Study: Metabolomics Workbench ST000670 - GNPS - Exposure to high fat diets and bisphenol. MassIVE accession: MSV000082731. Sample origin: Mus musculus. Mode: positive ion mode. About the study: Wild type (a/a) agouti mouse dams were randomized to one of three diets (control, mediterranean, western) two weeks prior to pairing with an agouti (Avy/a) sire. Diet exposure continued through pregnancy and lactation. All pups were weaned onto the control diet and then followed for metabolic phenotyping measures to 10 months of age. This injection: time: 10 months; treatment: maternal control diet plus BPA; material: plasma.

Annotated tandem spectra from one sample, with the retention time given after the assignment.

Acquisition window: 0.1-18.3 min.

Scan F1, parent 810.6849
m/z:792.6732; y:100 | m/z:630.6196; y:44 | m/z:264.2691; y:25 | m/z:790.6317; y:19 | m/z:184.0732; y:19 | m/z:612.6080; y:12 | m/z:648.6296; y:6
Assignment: The ion is C48H92NO8+. Class: Sphingolipids. Confidence 1.00. RT 8.0 min.
Peak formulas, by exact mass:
264.2691 C18H34N+
612.6080 C42H78NO+
630.6196 C42H80NO2+
648.6296 C42H82NO3+
792.6732 C48H90NO7+ (loss of H2O)

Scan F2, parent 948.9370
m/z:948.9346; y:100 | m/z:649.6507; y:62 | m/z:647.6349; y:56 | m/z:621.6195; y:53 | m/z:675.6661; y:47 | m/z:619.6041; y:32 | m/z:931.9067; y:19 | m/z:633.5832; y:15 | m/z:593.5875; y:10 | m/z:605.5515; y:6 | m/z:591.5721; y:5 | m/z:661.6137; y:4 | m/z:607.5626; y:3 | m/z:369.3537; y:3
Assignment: Tentative composition C61H122NO5+. RT 12.2 min.
Peak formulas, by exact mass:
369.3537 C27H45+
591.5721 C39H75O3+
593.5875 C39H77O3+
607.5626 C39H75O4+
619.6041 C41H79O3+
621.6195 C41H81O3+
647.6349 C43H83O3+
649.6507 C43H85O3+
675.6661 C45H87O3+
931.9067 C61H119O5+ (loss of NH3)
948.9346 C61H122NO5+ (precursor)

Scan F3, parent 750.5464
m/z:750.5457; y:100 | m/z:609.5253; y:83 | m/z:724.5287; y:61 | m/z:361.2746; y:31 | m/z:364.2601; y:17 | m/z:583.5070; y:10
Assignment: [M+H]+ of PE O-38:6, C43H76NO7P. Confidence 0.94. RT 6.7 min.
Peak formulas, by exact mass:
361.2746 C23H37O3+
364.2601 C18H39NO4P+
583.5070 C39H67O3+
609.5253 C41H69O3+
724.5287 C41H75NO7P+ (loss of C2H2)
750.5457 C43H77NO7P+ (precursor)

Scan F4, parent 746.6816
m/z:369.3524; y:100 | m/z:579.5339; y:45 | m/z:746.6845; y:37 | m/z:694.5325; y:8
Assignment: The ion is C51H88NO2+. Class: Steroids and steroid derivatives. Confidence 1.00. RT 11.2 min.
Peak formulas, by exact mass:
369.3524 C27H45+
746.6845 C51H88NO2+ (precursor)

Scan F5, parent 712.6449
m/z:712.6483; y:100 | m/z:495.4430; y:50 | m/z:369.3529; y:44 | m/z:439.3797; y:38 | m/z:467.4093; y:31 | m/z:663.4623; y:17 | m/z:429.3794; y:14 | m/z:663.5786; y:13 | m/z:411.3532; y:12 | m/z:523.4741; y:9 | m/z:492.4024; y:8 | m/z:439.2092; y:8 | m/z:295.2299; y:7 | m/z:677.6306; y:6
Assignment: The ion is C43H86NO6+. Class: Glycerolipids. Confidence 0.93. RT 9.5 min.
Peak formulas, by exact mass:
369.3529 C27H45+
439.3797 C27H51O4+
467.4093 C29H55O4+
495.4430 C31H59O4+
523.4741 C33H63O4+
712.6483 C43H86NO6+ (precursor)

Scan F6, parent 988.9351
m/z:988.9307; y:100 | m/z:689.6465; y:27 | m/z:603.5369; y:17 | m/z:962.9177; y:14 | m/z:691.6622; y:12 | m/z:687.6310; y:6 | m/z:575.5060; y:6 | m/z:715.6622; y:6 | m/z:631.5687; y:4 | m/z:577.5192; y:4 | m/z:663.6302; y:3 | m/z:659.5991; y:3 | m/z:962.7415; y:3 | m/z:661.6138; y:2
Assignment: The ion is C63H122NO6+. Class: Glycerolipids. Confidence 1.00. RT 11.7 min.
Peak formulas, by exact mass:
575.5060 C37H67O4+
577.5192 C37H69O4+
603.5369 C39H71O4+
631.5687 C41H75O4+
659.5991 C43H79O4+
661.6138 C43H81O4+
663.6302 C43H83O4+
687.6310 C45H83O4+
689.6465 C45H85O4+
691.6622 C45H87O4+
715.6622 C47H87O4+
962.9177 C61H120NO6+ (loss of C2H2)
988.9307 C63H122NO6+ (precursor)

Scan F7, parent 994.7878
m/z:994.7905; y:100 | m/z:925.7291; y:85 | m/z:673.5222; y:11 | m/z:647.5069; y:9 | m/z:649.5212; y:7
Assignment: Tentative composition C65H104NO6+. RT 10.1 min.
Peak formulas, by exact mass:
647.5069 C43H67O4+
649.5212 C43H69O4+
673.5222 C45H69O4+
925.7291 C61H97O6+ (loss of C4H7N)
994.7905 C65H104NO6+ (precursor)

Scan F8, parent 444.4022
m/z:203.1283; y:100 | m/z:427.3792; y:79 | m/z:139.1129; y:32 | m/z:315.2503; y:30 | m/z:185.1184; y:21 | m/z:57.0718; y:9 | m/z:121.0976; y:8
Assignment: Ion C26H54NO4+, likely [M+NH4]+ of C26H50O4; structure open. Class: Fatty Acyls. Confidence 1.00. RT 5.6 min.
Possible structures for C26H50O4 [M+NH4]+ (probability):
Dioctyl sebacate, CCCCCCCCOC(=O)CCCCCCCCC(=O)OCCCCCCCC (0.30)
bis(6-methylheptyl) decanedioate, CC(C)CCCCCOC(=O)CCCCCCCCC(=O)OCCCCCC(C)C (0.08)
bis (2ethylhexyl) sebacate, CCCCC(CC)COC(=O)CCCCCCCCC(=O)OCC(CC)CCCC (0.07)
bis(2-propylpentyl) decanedioate, CCCC(CCC)COC(=O)CCCCCCCCC(=O)OCC(CCC)CCC (0.03)
not listed (0.52)
Peak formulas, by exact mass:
139.1129 C9H15O+
185.1184 C10H17O3+
203.1283 C10H19O4+
315.2503 C18H35O4+
427.3792 C26H51O4+ (loss of NH3)

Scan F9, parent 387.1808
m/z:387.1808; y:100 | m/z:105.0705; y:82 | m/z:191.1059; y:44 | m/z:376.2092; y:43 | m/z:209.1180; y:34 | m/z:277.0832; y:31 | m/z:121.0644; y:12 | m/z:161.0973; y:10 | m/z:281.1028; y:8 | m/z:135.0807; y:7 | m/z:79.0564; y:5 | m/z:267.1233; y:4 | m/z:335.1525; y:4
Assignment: Ion C22H27O6+, likely [M+H]+ of C22H26O6; structure open. Confidence 0.93. RT 0.5 min.
Possible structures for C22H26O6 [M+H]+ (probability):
Cc1ccc(C2OC3COC(c4ccc(C)cc4)OC3C(C(O)CO)O2)cc1 (0.28)
Cc1ccccc1C1(C)OC2COC(c3ccccc3)OC2C(C(O)CO)O1 (0.07)
Cc1ccc(C2OCC(C(O)C(O)C3COC(c4ccc(C)cc4)O3)O2)cc1 (0.04)
Cc1ccccc1C1OC2COC(c3ccccc3C)OC2C(C(O)CO)O1 (0.04)
not listed (0.57)
Peak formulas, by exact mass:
105.0705 C8H9+
121.0644 C8H9O+
135.0807 C9H11O+
161.0973 C11H13O+
191.1059 C12H15O2+
209.1180 C12H17O3+
267.1233 C14H19O5+
281.1028 C14H17O6+
387.1808 C22H27O6+ (precursor)

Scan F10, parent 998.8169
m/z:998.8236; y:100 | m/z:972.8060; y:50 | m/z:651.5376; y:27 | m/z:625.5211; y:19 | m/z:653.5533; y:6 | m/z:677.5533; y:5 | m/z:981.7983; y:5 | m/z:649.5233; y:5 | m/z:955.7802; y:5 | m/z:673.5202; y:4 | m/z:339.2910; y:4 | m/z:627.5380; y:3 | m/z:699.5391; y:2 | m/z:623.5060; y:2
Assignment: The ion is C65H108NO6+. Class: Glycerolipids. Confidence 0.97. RT 10.3 min.
Peak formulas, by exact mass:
339.2910 C21H39O3+
623.5060 C41H67O4+
625.5211 C41H69O4+
627.5380 C41H71O4+
649.5233 C43H69O4+
651.5376 C43H71O4+
653.5533 C43H73O4+
673.5202 C45H69O4+
677.5533 C45H73O4+
699.5391 C47H71O4+
955.7802 C63H103O6+ (loss of C2H5N)
972.8060 C63H106NO6+ (loss of C2H2)
981.7983 C65H105O6+ (loss of NH3)
998.8236 C65H108NO6+ (precursor)

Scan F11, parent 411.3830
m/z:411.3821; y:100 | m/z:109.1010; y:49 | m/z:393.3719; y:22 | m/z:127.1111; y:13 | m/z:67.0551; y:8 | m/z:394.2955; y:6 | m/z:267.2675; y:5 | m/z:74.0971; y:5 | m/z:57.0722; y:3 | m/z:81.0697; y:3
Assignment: The ion is C26H51O3+. Class: Fatty Acyls. Confidence 1.00. RT 4.6 min.
Peak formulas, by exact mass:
67.0551 C5H7+
81.0697 C6H9+
109.1010 C8H13+
127.1111 C8H15O+
267.2675 C18H35O+
393.3719 C26H49O2+ (loss of H2O)
411.3821 C26H51O3+ (precursor)

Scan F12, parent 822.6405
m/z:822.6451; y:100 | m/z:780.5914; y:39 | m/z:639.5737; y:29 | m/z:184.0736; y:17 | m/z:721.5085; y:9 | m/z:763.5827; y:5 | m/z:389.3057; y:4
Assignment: Ion C48H89NO7P+, likely [M+H]+ of C48H88NO7P; structure open. Class: Glycerophospholipids. Confidence 0.91. RT 7.7 min.
Peak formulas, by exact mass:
184.0736 C5H15NO4P+
389.3057 C25H41O3+
639.5737 C43H75O3+
780.5914 C45H83NO7P+ (loss of C3H6)
822.6451 C48H89NO7P+ (precursor)

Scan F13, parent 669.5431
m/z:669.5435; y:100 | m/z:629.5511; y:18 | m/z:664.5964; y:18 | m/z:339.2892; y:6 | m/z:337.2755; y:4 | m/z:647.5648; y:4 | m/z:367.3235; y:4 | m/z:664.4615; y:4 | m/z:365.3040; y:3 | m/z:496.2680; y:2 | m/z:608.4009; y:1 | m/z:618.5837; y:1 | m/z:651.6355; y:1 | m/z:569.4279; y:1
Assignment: Tentative composition C41H74NaO5+. RT 8.3 min.
Peak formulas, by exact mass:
337.2755 C21H37O3+
367.3235 C23H43O3+
669.5435 C41H74NaO5+ (precursor)

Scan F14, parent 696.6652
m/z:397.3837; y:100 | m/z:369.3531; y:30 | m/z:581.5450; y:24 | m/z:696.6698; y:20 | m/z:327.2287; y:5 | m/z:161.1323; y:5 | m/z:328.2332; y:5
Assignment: SE 29:1/18:1, CCCCCCCCC=CCCCCCCCC(=O)OC1CCC2(C)C(=CCC3C2CCC2(C)C(C(C)CCC(CC)C(C)C)CCC32)C1 or a close isomer (C47H82O2, [M+NH4]+). Class: Steroids and steroid derivatives. Confidence 0.96. RT 11.3 min.
Possible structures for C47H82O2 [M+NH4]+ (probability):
SE 29:1/18:1, CCCCCCCCC=CCCCCCCCC(=O)OC1CCC2(C)C(=CCC3C2CCC2(C)C(C(C)CCC(CC)C(C)C)CCC32)C1 (0.28)
not listed (0.72)
Peak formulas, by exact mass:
161.1323 C12H17+
369.3531 C27H45+
397.3837 C29H49+
696.6698 C47H86NO2+ (precursor)

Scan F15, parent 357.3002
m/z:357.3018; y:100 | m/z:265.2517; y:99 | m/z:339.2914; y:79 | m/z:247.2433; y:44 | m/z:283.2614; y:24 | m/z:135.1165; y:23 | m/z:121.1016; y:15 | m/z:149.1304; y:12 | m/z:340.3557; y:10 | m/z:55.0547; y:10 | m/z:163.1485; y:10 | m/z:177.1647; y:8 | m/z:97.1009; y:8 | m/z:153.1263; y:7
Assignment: [M+H]+ of MG 18:1, C21H40O4. Confidence 0.96. RT 2.9 min.
Peak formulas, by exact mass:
55.0547 C4H7+
97.1009 C7H13+
121.1016 C9H13+
135.1165 C10H15+
153.1263 C10H17O+
163.1485 C12H19+
177.1647 C13H21+
247.2433 C18H31+
265.2517 C18H33O+ (loss of C3H8O3)
283.2614 C18H35O2+ (loss of C3H6O2)
339.2914 C21H39O3+ (loss of H2O)
357.3018 C21H41O4+ (precursor)

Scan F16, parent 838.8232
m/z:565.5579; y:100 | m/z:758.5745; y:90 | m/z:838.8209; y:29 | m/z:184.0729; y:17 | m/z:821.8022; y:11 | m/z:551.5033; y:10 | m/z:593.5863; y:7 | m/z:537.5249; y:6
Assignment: Tentative composition C53H108NO5+. RT 11.3 min.
Peak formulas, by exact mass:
537.5249 C35H69O3+
565.5579 C37H73O3+
593.5863 C39H77O3+
821.8022 C53H105O5+ (loss of NH3)
838.8209 C53H108NO5+ (precursor)

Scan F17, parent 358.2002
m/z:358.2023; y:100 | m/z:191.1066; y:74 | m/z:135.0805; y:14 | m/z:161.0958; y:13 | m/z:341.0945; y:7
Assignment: Putatively Bisphenol A diglycidyl ether (C21H24O4, [M+NH4]+): CC(C)(c1ccc(OCC2CO2)cc1)c1ccc(OCC2CO2)cc1. Class: Benzenoids / Benzene and substituted derivatives. RT 0.7 min.
Peak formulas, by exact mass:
135.0805 C9H11O+
161.0958 C11H13O+
191.1066 C12H15O2+ (*C(C)(C)c1ccc(OCC2CO2)cc1)
358.2023 C21H28NO4+ (precursor)

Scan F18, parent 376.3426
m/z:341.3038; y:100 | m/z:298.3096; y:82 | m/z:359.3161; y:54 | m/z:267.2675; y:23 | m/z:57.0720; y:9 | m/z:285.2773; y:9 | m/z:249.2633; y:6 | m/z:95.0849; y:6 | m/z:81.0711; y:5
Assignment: The ion is C21H46NO4+. Class: Glycerolipids. Confidence 1.00. RT 3.7 min.
Peak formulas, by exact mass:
81.0711 C6H9+
95.0849 C7H11+
267.2675 C18H35O+
285.2773 C18H37O2+ (loss of C3H9NO2)
298.3096 C19H40NO+ (loss of C2H6O3)
341.3038 C21H41O3+ (loss of H2O + NH3)
359.3161 C21H43O4+ (loss of NH3)

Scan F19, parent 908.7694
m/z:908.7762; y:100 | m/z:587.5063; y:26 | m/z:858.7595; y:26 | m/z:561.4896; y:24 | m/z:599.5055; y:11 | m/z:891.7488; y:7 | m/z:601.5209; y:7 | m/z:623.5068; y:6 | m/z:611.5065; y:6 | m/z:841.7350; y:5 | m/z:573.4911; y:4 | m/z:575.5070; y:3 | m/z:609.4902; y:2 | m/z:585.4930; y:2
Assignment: The ion is C58H102NO6+. Class: Glycerolipids. Confidence 0.95. RT 10.1 min.
Peak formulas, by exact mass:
561.4896 C36H65O4+
573.4911 C37H65O4+
575.5070 C37H67O4+
585.4930 C38H65O4+
587.5063 C38H67O4+
599.5055 C39H67O4+
601.5209 C39H69O4+
609.4902 C40H65O4+
611.5065 C40H67O4+
623.5068 C41H67O4+
841.7350 C54H97O6+ (loss of C4H5N)
858.7595 C54H100NO6+ (loss of C4H2)
891.7488 C58H99O6+ (loss of NH3)
908.7762 C58H102NO6+ (precursor)

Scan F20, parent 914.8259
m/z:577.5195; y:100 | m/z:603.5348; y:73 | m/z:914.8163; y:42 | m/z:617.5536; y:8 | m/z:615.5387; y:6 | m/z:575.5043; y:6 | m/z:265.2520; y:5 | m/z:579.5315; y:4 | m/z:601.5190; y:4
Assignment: Ion C58H108NO6+, likely [M+NH4]+ of C58H104O6; structure open. Class: Glycerolipids. Confidence 0.94. RT 10.7 min.
Peak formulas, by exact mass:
265.2520 C18H33O+
575.5043 C37H67O4+
577.5195 C37H69O4+
579.5315 C37H71O4+
601.5190 C39H69O4+
603.5348 C39H71O4+
615.5387 C40H71O4+
617.5536 C40H73O4+
914.8163 C58H108NO6+ (precursor)

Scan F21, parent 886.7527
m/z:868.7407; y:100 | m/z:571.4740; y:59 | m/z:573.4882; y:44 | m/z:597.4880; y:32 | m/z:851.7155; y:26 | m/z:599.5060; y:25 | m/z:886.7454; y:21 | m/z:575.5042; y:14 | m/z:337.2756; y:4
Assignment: The ion is C55H100NO7+. Class: Glycerolipids. Confidence 0.99. RT 9.9 min.
Peak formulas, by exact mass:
337.2756 C21H37O3+
571.4740 C37H63O4+
573.4882 C37H65O4+
575.5042 C37H67O4+
597.4880 C39H65O4+
599.5060 C39H67O4+
851.7155 C55H95O6+ (loss of H2O + NH3)
868.7407 C55H98NO6+ (loss of H2O)
886.7454 C55H100NO7+ (precursor)

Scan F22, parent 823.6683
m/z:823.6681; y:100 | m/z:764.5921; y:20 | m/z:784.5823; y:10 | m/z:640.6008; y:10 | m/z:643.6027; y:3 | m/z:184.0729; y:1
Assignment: Ion C46H93N2NaO6P+, likely [M+Na]+ of C46H93N2O6P; structure open. Class: Sphingolipids. Confidence 0.98. RT 8.1 min.
Peak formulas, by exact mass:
764.5921 C43H84NNaO6P+ (loss of C3H9N)
823.6681 C46H93N2NaO6P+ (precursor)

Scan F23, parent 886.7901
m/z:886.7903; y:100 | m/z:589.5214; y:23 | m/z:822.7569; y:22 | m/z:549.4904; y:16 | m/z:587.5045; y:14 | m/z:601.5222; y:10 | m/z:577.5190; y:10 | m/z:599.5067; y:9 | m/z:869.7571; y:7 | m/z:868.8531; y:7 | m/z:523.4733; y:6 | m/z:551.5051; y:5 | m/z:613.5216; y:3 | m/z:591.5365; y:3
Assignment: The ion is C56H104NO6+. Class: Glycerolipids. Confidence 0.99. RT 10.4 min.
Peak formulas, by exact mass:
523.4733 C33H63O4+
549.4904 C35H65O4+
551.5051 C35H67O4+
577.5190 C37H69O4+
587.5045 C38H67O4+
589.5214 C38H69O4+
591.5365 C38H71O4+
599.5067 C39H67O4+
601.5222 C39H69O4+
613.5216 C40H69O4+
822.7569 C51H100NO6+ (loss of C5H4)
869.7571 C56H101O6+ (loss of NH3)
886.7903 C56H104NO6+ (precursor)

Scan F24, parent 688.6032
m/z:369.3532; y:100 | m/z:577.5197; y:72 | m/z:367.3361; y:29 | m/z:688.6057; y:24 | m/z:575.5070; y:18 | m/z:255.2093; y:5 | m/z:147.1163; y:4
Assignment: The ion is C47H78NO2+. Class: Steroids and steroid derivatives. Confidence 0.99. RT 10.5 min.
Peak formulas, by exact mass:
147.1163 C11H15+
255.2093 C19H27+
367.3361 C27H43+
369.3532 C27H45+
688.6057 C47H78NO2+ (precursor)

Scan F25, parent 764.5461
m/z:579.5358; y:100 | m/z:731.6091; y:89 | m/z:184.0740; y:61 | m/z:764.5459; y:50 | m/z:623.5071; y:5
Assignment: phosphatidylserine; PS 34:0; C40H78NO10P; [M+H]+. RT 6.5 min.
Peak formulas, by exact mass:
579.5358 C37H71O4+
764.5459 C40H79NO10P+ (precursor)
